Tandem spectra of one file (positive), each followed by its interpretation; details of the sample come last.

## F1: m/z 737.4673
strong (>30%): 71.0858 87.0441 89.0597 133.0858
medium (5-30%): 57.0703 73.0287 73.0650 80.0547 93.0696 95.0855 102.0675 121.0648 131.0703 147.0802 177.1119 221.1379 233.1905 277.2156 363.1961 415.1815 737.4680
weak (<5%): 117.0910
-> Ion C35H70NaO14+, likely [M+Na]+ of C35H70O14; structure open. Another ion of the same compound would help confirm this. tR 6.3 min.
Peaks: 737.4680 C35H70NaO14+ (precursor) | 415.1815 C16H31O12+ | 363.1961 C24H27O3+ | 277.2156 C18H29O2+ | 233.1905 C16H25O+ | 221.1379 C10H21O5+ | 177.1119 C8H17O4+ | 147.0802 C10H11O+ | 131.0703 C6H11O3+ | 121.0648 C8H9O+ | 117.0910 C6H13O2+ | 95.0855 C7H11+ | 93.0696 C7H9+ | 89.0597 C4H9O2+ | 87.0441 C4H7O2+ | 73.0650 C4H9O+ | 73.0287 C3H5O2+ | 71.0858 C5H11+ | 57.0703 C4H9+

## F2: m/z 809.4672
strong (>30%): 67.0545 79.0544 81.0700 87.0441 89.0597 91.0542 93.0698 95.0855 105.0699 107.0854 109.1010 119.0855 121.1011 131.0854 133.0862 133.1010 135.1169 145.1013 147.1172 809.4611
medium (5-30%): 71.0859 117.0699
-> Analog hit: 1-O-[(2alpha,3beta,5xi,9xi)-3-(Hexopyranuronosyloxy)-2-hydroxy-28-oxoolean-12-en-28-yl]hexopyranose | CC1(C)CCC2(C(=O)OC3OC(CO)C(O)C(O)C3O)CCC3(C)C(=CCC4C5(C)CC(O)C(OC6OC(C(=O)O)C(O)C(O)C6O)C(C)(C)C5CCC43C)C2C1 | [M+H]+ | delta -1.9793 | +CH2 -O. Formula C43H68O14, [M+H]+. The formula is firmer than the structure. tR 8.0 min.
Peaks: 809.4611 C43H69O14+ (precursor) | 147.1172 C11H15+ | 145.1013 C11H13+ | 135.1169 C10H15+ | 131.0854 C10H11+ | 121.1011 C9H13+ | 119.0855 C9H11+ | 117.0699 C9H9+ | 109.1010 C8H13+ | 107.0854 C8H11+ | 105.0699 C8H9+ | 95.0855 C7H11+ | 93.0698 C7H9+ | 91.0542 C7H7+ | 81.0700 C6H9+ | 79.0544 C6H7+ | 67.0545 C5H7+

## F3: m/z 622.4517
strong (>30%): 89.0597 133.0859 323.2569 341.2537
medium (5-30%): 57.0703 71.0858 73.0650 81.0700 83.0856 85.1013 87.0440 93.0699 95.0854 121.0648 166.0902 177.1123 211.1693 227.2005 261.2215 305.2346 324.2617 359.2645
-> The ion is C32H64NO10+. tR 6.8 min.
Peaks: 323.2569 C20H35O3+ | 261.2215 C18H29O+ | 227.2005 C14H27O2+ | 211.1693 C13H23O2+ | 177.1123 C8H17O4+ | 121.0648 C8H9O+ | 95.0854 C7H11+ | 93.0699 C7H9+ | 89.0597 C4H9O2+ | 87.0440 C4H7O2+ | 85.1013 C6H13+ | 83.0856 C6H11+ | 81.0700 C6H9+ | 73.0650 C4H9O+ | 71.0858 C5H11+ | 57.0703 C4H9+

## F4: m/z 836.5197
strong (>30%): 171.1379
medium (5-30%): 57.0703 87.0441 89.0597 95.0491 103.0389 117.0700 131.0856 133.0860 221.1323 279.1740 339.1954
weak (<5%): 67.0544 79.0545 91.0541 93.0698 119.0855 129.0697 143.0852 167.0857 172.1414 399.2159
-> Ion C38H78NO18+, likely [M+NH4]+ of C38H74O18; structure open. Likely class: Carboxylic acids and derivatives. tR 5.4 min.
Peaks: 399.2159 C24H31O5+ | 339.1954 C22H27O3+ | 279.1740 C20H23O+ | 221.1323 C17H17+ | 171.1379 C10H19O2+ | 167.0857 C13H11+ | 131.0856 C10H11+ | 129.0697 C10H9+ | 117.0700 C9H9+ | 103.0389 C4H7O3+ | 95.0491 C6H7O+ | 93.0698 C7H9+ | 91.0541 C7H7+ | 89.0597 C4H9O2+ | 87.0441 C4H7O2+ | 57.0703 C4H9+
Chance of each structure for C38H74O18 [M+NH4]+: CCCCCCCC(=O)OCCOCCOCCOCCOCCOCCOCCOCCOCCOCCOCCOCCOCCOCCOCC(=O)O (in silico): 0.09 | CC(C)(C)OC(=O)COCCOCCOCCOCCOCCOCCOCCOCCOCCOCCOCCOCCOCCOCC(=O)OC(C)(C)C: 0.04 | CCCCC(CC)C(=O)OCCOCCOCCOCCOCCOCCOCCOCCOCCOCCOCCOCCOCCOCCOCC(=O)O (in silico): 0.03 | none of these: 0.84

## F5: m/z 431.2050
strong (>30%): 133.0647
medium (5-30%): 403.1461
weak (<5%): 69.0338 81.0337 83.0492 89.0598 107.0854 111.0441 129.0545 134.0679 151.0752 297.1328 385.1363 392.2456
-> Ion C24H31O7+, likely [M+H]+ of C24H30O7; structure open. Likely class: Benzene and substituted derivatives. tR 5.2 min.
Peaks: 133.0647 C9H9O+

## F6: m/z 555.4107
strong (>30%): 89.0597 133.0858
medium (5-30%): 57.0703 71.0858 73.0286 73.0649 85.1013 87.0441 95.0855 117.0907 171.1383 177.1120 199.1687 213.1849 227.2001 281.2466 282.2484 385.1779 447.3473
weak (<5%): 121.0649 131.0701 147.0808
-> Ion C28H59O10+, likely [M+H]+ of C28H58O10; structure open. Likely class: Organooxygen compounds. tR 6.2 min.
Peaks: 281.2466 C18H33O2+ | 227.2001 C14H27O2+ | 213.1849 C13H25O2+ | 199.1687 C12H23O2+ | 177.1120 C8H17O4+ | 171.1383 C10H19O2+ | 147.0808 C10H11O+ | 131.0701 C6H11O3+ | 121.0649 C8H9O+ | 117.0907 C6H13O2+ | 95.0855 C7H11+ | 89.0597 C4H9O2+ | 87.0441 C4H7O2+ | 85.1013 C6H13+ | 73.0649 C4H9O+ | 73.0286 C3H5O2+ | 71.0858 C5H11+ | 57.0703 C4H9+
Chance of each structure for C28H58O10 [M+H]+: CCCCCCCCCCOCCOCCOCCOCCOCCOCCOCCOCCOCCO: 0.52 | CC(C)CCCCCCCOCCOCCOCCOCCOCCOCCOCCOCCOCCO: 0.06 | none of these: 0.42

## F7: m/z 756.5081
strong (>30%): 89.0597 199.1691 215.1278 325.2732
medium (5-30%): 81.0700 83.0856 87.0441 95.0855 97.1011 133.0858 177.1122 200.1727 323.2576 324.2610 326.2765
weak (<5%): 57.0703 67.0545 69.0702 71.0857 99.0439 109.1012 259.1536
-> Ion C37H74NO14+, likely [M+NH4]+ of C37H70O14; structure open. tR 6.8 min.
Peaks: 325.2732 C20H37O3+ | 323.2576 C20H35O3+ | 259.1536 C13H23O5+ | 215.1278 C11H19O4+ | 199.1691 C12H23O2+ | 177.1122 C8H17O4+ | 109.1012 C8H13+ | 97.1011 C7H13+ | 95.0855 C7H11+ | 89.0597 C4H9O2+ | 87.0441 C4H7O2+ | 83.0856 C6H11+ | 81.0700 C6H9+ | 71.0857 C5H11+ | 67.0545 C5H7+

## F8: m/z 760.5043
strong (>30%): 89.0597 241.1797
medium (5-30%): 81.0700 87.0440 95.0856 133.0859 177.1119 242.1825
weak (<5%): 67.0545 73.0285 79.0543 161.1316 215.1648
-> Ion C36H74NO15+, likely [M+NH4]+ of C36H70O15; structure open. tR 5.1 min.
Peaks: 241.1797 C14H25O3+ | 177.1119 C8H17O4+ | 95.0856 C7H11+ | 89.0597 C4H9O2+ | 87.0440 C4H7O2+ | 81.0700 C6H9+

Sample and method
Sample origin: Homo sapiens
Mass spectrometer: Q Exactive
Study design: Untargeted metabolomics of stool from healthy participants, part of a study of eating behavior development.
Sample metadata: method: C18 RP-UHPLC, Q Exactive, positive mode; extract: ethanol-water (9:1); clinical group: healthy; material: stool
Title: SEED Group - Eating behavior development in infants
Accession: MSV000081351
